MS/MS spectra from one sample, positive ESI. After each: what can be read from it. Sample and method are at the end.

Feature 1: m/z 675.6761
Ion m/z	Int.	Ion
57.0705	22	C4H9+
69.0703	32	C5H9+
71.0860	13	C5H11+
81.0703	17	C6H9+
83.0857	35	C6H11+
85.1012	11	C6H13+
95.0857	28	C7H11+
97.1012	33	C7H13+
109.1014	15	C8H13+
111.0808	12	C7H11O+
111.1166	23	C8H15+
114.0917	12	C6H12NO+
135.1169	16	C10H15+
149.1326	15	C11H17+
303.3037	24	C22H39+
321.3155	26	C22H41O+
338.3414	100	C22H44NO+
339.3449	13
-> Composition C44H87N2O2+; not identified further. Likely class: Fatty Acyls. Observed at 3.1 min.

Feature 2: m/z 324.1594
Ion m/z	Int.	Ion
58.0658	14	C3H8N+
84.9251	6
85.0052	6
105.0337	12	C7H5O+
178.0781	8	C14H10+•
193.1012	9	C15H13+
219.0815	8	C16H11O+
220.0884	28	C16H12O+•
221.0963	41	C16H13O+
235.2173	8
265.0859	71	C17H13O3+ (loss of C3H9N)
324.1598	100	precursor
-> Composition C20H22NO3+; not identified further. Observed at 10.0 min.

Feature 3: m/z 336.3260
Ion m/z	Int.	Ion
55.0550	22	C4H7+
57.0706	29	C4H9+
67.0547	47	C5H7+
69.0703	60	C5H9+
71.0861	20	C5H11+
81.0700	97	C6H9+
83.0858	64	C6H11+
95.0857	100	C7H11+
97.1014	44	C7H13+
107.0859	19	C8H11+
109.1014	69	C8H13+
111.1171	19	C8H15+
121.1018	38	C9H13+
123.1170	38	C9H15+
135.1174	27	C10H15+
301.2888	35	C22H37+ (loss of H2O + NH3)
319.3002	78	C22H39O+ (loss of NH3)
336.3279	51	precursor
-> Composition C22H42NO+; not identified further. Observed at 10.7 min.

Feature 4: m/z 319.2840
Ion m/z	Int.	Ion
57.0704	34	C4H9+
67.0547	4
69.0705	4
71.0859	24	C5H11+
81.0701	8
85.1013	17	C6H13+
89.0598	100
95.0856	9
101.9039	4
103.1128	4
107.0705	7	C4H11O3+
109.1013	8
112.0746	4
122.8729	4
131.0498	5
133.0858	9
151.0967	27	C6H15O4+
-> Triethylene Glycol Monododecyl Ether, C18H38O4, [M+H]+, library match (level 2). SMILES CCCCCCCCCCCCOCCOCCOCCO Chain, branch and double-bond positions are not determined. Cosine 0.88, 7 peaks. Observed at 10.7 min.

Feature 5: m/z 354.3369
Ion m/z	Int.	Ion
55.0548	25	C4H7+
57.0704	43	C4H9+
67.0546	21	C5H7+
69.0703	72	C5H9+
71.0859	36	C5H11+
81.0701	47	C6H9+
83.0857	96	C6H11+
95.0857	62	C7H11+
97.1013	100	C7H13+
109.1014	31	C8H13+
111.1168	55	C8H15+
121.1013	19	C9H13+
123.1168	23	C9H15+
135.1168	20	C10H15+
161.1327	16
175.1484	16
319.2993	36	C22H39O+ (loss of H2O + NH3)
354.3383	20	precursor
-> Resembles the [M+H]+ spectrum of FA 22:1 amide (m/z 338.3417); the precursor differs by +O. Likely C22H43NO2, observed as [M+H]+. Probably an extra oxygen (hydroxylated or oxidized form); the site is not known. The link is tentative. Observed at 10.8 min.

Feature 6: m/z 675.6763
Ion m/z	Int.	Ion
57.0704	22	C4H9+
69.0704	22	C5H9+
71.0859	16	C5H11+
81.0701	12	C6H9+
83.0857	32	C6H11+
95.0857	18	C7H11+
97.1013	26	C7H13+
107.0858	8	C8H11+
109.1012	16	C8H13+
111.1170	14	C8H15+
121.1013	15	C9H13+
125.0961	8	C8H13O+
135.1169	16	C10H15+
149.1330	8	C11H17+
303.3036	19	C22H39+
321.3170	22	C22H41O+
338.3416	100	C22H44NO+
339.3473	13
-> Composition C44H87N2O2+; not identified further. Likely class: Fatty Acyls. Observed at 11.1 min.

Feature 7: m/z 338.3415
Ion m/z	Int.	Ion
55.0547	32	C4H7+
57.0704	68	C4H9+
69.0702	85	C5H9+
71.0859	52	C5H11+
81.0701	50	C6H9+
83.0858	94	C6H11+
95.0856	56	C7H11+
97.0648	30	C6H9O+
97.1013	92	C7H13+
109.1012	34	C8H13+
111.1171	40	C8H15+
114.0915	31	C6H12NO+
121.1015	31	C9H13+
135.1168	42	C10H15+
149.1323	36	C11H17+
303.3051	37	C22H39+ (loss of H2O + NH3)
321.3162	43	C22H41O+ (loss of NH3)
338.3420	100	precursor
-> Composition C22H44NO+; not identified further. Likely class: Fatty Acyls. May be an in-source fragment. Observed at 11.2 min.

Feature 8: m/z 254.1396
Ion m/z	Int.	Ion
74.9612	3
83.0861	3	C6H11+
101.0495	3
172.0876	11	C10H10N3+ (loss of C4H6N2)
185.8896	5
212.2384	4
213.1139	12	C12H13N4+ (loss of C2H3N)
237.1145	16	C14H13N4+ (loss of NH3)
254.1403	100	precursor
-> Composition C14H16N5+; not identified further. Observed at 13.8 min.

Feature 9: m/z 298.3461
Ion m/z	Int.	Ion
57.0704	2	C4H9+
58.0657	2	C3H8N+
68.9681	1
118.0132	2
186.2219	2	C12H28N+
202.1794	2
298.3465	100	precursor
-> Composition C20H44N+; not identified further. Likely class: Organonitrogen compounds. Observed at 13.9 min.

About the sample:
Acquired on: Q Exactive
Run type: blank
Project: ONR Primary - Rat - fecal
Keywords: ONR, Stool, metabolomics, sleep, GNPS
Accession: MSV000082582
